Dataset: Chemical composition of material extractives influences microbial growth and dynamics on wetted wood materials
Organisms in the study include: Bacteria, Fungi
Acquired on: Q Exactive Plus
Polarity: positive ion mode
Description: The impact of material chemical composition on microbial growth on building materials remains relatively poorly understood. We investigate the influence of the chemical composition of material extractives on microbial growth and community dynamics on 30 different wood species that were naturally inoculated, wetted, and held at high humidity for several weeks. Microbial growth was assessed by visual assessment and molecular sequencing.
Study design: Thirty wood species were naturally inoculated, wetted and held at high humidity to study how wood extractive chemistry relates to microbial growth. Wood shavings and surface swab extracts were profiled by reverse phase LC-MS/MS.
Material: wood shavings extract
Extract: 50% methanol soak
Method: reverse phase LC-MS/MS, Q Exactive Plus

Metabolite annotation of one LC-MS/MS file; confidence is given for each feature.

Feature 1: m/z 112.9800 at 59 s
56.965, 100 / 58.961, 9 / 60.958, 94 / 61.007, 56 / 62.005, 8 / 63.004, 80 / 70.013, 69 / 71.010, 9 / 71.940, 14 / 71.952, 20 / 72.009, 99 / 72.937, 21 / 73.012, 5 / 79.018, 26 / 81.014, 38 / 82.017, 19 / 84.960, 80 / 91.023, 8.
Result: Unassigned.

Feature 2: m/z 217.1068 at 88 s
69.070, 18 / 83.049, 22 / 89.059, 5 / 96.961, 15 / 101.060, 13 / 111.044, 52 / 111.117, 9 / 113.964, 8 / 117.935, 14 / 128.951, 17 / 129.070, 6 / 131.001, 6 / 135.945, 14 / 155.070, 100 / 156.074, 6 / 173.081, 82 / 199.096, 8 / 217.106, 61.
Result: Main product ions: 173.081 C8H13O4+, 155.070 C8H11O3+, 111.044 C6H7O2+, 101.060 C5H9O2+, 83.049 C5H7O+, 69.070 C5H9+. Ion formula C10H17O5+; adduct and structure open.

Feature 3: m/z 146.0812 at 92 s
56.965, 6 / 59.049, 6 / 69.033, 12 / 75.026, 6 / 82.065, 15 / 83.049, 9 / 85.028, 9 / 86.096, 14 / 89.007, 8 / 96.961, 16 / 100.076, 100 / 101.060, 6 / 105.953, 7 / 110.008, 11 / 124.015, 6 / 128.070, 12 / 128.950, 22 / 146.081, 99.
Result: Likely formula C6H11NO3 ([M+H]+, ion C6H12NO3+).

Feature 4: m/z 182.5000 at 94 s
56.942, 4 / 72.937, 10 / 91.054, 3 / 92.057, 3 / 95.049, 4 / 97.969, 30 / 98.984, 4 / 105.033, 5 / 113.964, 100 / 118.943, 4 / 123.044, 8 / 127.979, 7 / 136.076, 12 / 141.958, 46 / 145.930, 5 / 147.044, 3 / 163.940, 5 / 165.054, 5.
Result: Not annotated.

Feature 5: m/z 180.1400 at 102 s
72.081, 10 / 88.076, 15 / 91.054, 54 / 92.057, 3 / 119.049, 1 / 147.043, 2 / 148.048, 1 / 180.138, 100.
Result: Ion formula C11H18NO+; adduct and structure open. Likely class: Benzene and substituted derivatives.

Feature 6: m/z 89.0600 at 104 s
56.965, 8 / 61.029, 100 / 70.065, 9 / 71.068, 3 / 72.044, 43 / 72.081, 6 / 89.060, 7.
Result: Ion formula C4H9O2+; adduct and structure open. May be an in-source fragment.

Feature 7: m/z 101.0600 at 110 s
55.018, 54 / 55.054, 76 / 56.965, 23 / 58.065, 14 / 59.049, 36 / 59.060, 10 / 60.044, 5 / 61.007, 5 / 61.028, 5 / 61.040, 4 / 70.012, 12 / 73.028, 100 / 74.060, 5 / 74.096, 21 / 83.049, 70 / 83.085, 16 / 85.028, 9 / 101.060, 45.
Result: Main product ions: 83.049 C5H7O+, 73.028 C3H5O2+, 55.054 C4H7+. Ion formula C5H9O2+; adduct and structure open. May be an in-source fragment.

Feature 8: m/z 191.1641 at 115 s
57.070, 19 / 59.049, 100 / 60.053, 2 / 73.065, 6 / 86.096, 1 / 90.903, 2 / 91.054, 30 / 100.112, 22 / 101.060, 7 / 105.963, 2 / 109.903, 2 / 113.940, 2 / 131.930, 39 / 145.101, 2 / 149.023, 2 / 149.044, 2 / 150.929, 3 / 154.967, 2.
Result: Likely formula C10H22O3 ([M+H]+, ion C10H23O3+). Likely class: Organooxygen compounds.
Chance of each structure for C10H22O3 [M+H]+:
  1-(1-butoxypropoxy)propan-1-ol, CCCCOC(CC)OC(O)CC (0.05)
  3-(3-butoxypropoxy)propan-1-ol, CCCCOCCCOCCCO (in silico) (0.04)
  1-(1-butoxypropan-2-yloxy)propan-2-ol, CCCCOCC(C)OCC(C)O (0.03)
  other (0.88)
